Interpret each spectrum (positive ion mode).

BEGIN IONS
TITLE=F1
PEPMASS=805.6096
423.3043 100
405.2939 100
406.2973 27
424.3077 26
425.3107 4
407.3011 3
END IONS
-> No annotation. RT = 560 s

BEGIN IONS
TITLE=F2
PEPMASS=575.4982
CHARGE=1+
575.4991 100 precursor
109.1014 18 C8H13+
239.2345 18 C16H31O+
95.0856 15 C7H11+
263.2343 14 C18H31O+
123.1155 13 C9H15+
119.0854 11 C9H11+
107.0853 10 C8H11+
149.1307 10
133.1008 9 C10H13+
END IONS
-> Ion C37H67O4+, likely [M+H-H2O]+ of C37H68O5; structure open. RT = 565 s

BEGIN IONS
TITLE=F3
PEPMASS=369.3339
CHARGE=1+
95.0857 100 C7H11+
109.1008 60 C8H13+
81.0705 54 C6H9+
97.1010 23 C7H13+
123.1156 21 C9H15+
83.0872 14 C6H11+
96.0890 10
137.1322 9 C10H17+
309.3135 8 C21H41O+ (loss of C2H4O2)
67.0562 8
END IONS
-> Ion formula C23H45O3+; adduct and structure open. RT = 568 s

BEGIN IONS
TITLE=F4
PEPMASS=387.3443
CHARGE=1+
95.0855 100 C7H11+
109.1008 65 C8H13+
81.0705 52 C6H9+
123.1162 30 C9H15+
97.1013 21 C7H13+
83.0861 14 C6H11+
309.3130 14 C21H41O+ (loss of C2H6O3)
137.1321 12 C10H17+
111.1165 11 C8H15+
67.0557 11 C5H7+
END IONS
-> Ion C23H47O4+, likely [M+H]+ of C23H46O4; structure open. RT = 568 s.
Candidates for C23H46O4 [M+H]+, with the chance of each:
CCCCCCCCCCCCCCCCCC(O)CC(O)COC(C)=O (in silico): 0.11
none of these: 0.89

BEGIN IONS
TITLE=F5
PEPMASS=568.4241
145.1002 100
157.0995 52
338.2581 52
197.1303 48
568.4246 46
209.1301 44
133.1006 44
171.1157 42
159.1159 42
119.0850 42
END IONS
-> Not annotated. RT = 578 s

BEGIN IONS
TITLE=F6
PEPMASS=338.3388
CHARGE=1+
338.3381 100 precursor
135.1156 89 C10H15+
149.1307 80
83.0860 78 C6H11+
97.1010 78 C7H13+
121.1002 71 C9H13+
114.0907 70 C6H12NO+
100.0754 64 C5H10NO+
95.0854 55 C7H11+
107.0852 55 C8H11+
END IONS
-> Best ion formula, uncertain: C22H44NO+. RT = 582 s

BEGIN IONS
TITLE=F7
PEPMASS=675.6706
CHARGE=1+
338.3387 100 C22H44NO+
339.3423 24
321.3116 24
303.3021 13
322.3148 6
135.1162 4 C10H15+
111.1163 4 C8H15+
128.1063 4 C7H14NO+
149.1313 4
114.0904 4
END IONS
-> Ion formula C44H87N2O2+; adduct and structure open. RT = 583 s

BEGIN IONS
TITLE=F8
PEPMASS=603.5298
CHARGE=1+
603.5286 100 precursor
265.2506 18 C18H33O+
121.1003 16 C9H13+
135.1166 14 C10H15+
95.0849 12 C7H11+
97.1011 11 C7H13+
149.1309 9 C11H17+
109.1006 8 C8H13+
266.2535 6
83.0857 6 C6H11+
END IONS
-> Ion C39H71O4+, likely [M+H-H2O]+ of C39H72O5; structure open. RT = 588 s

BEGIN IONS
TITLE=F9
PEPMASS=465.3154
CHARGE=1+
465.3155 100 precursor
405.2940 27 C23H42NaO4+ (loss of C2H4O2)
406.2982 8
109.1005 5
95.0856 4 C7H11+
123.1150 2
323.2926 2
97.1007 2 C7H13+
263.2709 2
81.0702 2 C6H9+
END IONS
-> Ion C25H46NaO6+, likely [M+Na]+ of C25H46O6; structure open. RT = 589 s

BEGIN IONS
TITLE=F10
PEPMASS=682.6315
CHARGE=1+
664.6211 100 C42H82NO4+ (loss of H2O)
262.2517 72 C18H32N+
280.2608 63 C18H34NO+
665.6223 48
298.2707 36
646.6069 30 C42H80NO3+ (loss of 2 H2O)
281.2643 26
263.2386 21 C18H31O+
682.6282 18 precursor
647.6109 13
END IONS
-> Ion C42H84NO5+, likely [M+H]+ of C42H83NO5; structure open. RT = 605 s

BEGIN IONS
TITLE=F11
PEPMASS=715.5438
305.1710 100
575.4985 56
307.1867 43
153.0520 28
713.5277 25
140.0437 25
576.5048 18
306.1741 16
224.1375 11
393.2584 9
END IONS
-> Unassigned. RT = 611 s

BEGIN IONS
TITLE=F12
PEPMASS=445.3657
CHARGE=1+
139.0747 100 C8H11O2+
417.3720 23 C28H49O2+ (loss of CO)
137.0596 23 C8H9O2+
165.0532 22 C9H9O3+
165.0907 17 C10H13O2+
81.0707 16 C6H9+
151.0743 16 C9H11O2+
121.1011 15 C9H13+
95.0855 15 C7H11+
149.1283 15
END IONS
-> Ion formula C29H49O3+; adduct and structure open. RT = 623 s.
Candidates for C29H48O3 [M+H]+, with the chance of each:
Cc1c(C)c2c(c(C=O)c1O)CCC(C)(CCCC(C)CCCC(C)CCCC(C)C)O2: 0.08
CC(=CCC1=C(C)C(=O)C2(C)OC2(C)C1=O)CCCC(C)CCCC(C)CCCC(C)C: 0.04
none of these: 0.88

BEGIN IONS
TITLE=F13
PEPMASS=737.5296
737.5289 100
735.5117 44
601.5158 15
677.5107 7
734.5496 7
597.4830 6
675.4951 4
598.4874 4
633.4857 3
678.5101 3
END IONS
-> No confident match or formula. RT = 624 s

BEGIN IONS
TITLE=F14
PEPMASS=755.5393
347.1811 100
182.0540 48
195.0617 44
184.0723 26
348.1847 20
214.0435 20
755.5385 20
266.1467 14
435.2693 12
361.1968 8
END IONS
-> Unassigned. RT = 627 s

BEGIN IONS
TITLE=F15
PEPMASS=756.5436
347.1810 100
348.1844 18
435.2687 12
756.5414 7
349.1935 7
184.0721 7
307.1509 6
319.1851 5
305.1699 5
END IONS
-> No annotation. RT = 644 s

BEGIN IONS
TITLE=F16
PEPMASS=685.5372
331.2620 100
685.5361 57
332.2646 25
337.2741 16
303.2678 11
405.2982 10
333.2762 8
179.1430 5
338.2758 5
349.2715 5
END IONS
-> No confident match or formula. RT = 647 s

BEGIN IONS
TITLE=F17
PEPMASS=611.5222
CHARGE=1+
339.2885 100 C21H39O3+
329.2669 42 C19H37O4+
340.2918 24
265.2510 20 C18H33O+
311.2563 17 C19H35O3+
149.1331 13 C11H17+
95.0855 12 C7H11+
593.5128 11 C37H69O5+ (loss of H2O)
121.1013 10 C9H13+
135.1167 9 C10H15+
END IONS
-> Best ion formula, uncertain: C37H71O6+. RT = 652 s

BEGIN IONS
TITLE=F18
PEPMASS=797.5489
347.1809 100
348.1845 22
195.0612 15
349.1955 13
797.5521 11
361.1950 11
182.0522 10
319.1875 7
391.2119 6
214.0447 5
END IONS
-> No annotation. RT = 655 s

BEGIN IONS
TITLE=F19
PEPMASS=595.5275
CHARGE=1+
313.2720 100 C19H37O3+
339.2886 92 C21H39O3+
577.5167 28 C37H69O4+ (loss of H2O)
314.2765 23
340.2920 21
578.5184 13
265.2509 11 C18H33O+
257.2470 9 C16H33O2+
239.2369 7 C16H31O+
135.1158 7 C10H15+
END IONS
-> Best ion formula, uncertain: C37H71O5+. RT = 659 s

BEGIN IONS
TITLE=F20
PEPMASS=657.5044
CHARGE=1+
657.5028 100 precursor
319.2228 22 C18H32NaO3+
654.5126 16
655.5252 11
375.2481 7 C21H36NaO4+
320.2251 5
331.2586 5 C20H36NaO2+
377.2570 2
339.2876 2
303.2654 2
END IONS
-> Ion C39H70NaO6+, likely [M+Na]+ of C39H70O6; structure open. RT = 668 s

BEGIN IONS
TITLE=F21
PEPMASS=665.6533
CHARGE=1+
647.6428 100 C42H83N2O2+ (loss of H2O)
383.3982 98 C24H51N2O+
381.3809 82 C24H49N2O+
648.6439 44
384.4033 26
366.3715 20 C24H48NO+
382.3836 18
364.3543 18 C24H46NO+
311.2922 18 C20H39O2+
100.1121 17 C6H14N+
END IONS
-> Ion C42H85N2O3+, likely [M+H]+ of C42H84N2O3; structure open. RT = 680 s.
Candidates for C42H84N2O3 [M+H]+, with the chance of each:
CCCCCCCCCCCCCCCCCC(=O)NCCCCCCNC(=O)CCCCCCCCCCC(O)CCCCCC (in silico): 0.19
none of these: 0.81

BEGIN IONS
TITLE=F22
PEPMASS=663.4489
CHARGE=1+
495.2623 100 C30H40O4P+ (loss of C12H24)
551.3247 74 C34H48O4P+ (loss of C8H16)
607.3873 40 C38H56O4P+ (loss of C4H8)
439.2013 32 C26H32O4P+
496.2657 29
552.3278 26
663.4492 18 precursor
608.3900 17
440.2052 10
497.2691 6
END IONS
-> Ion formula C42H64O4P+; adduct and structure open. RT = 707 s

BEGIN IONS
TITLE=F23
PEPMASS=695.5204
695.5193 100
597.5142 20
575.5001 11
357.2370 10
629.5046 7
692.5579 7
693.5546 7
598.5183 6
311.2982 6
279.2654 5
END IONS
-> Unassigned. RT = 735 s

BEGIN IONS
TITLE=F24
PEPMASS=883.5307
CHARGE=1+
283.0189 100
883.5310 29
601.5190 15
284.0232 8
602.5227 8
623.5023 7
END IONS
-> Ion C45H81NaO13P+, likely [M+Na]+ of C45H81O13P; structure open. Likely class: Glycerophospholipids. RT = 789 s

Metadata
Source given for the study: food metagenome
Mass spectrometer: maXis
This injection: method: C18 reverse phase, positive ESI, maXis Impact HD; extract: ethanol-water; material: food
Project: GFOP - Food - Plate1-26;28
Tags: Food, Global FoodOmics, GFOP, Beverage
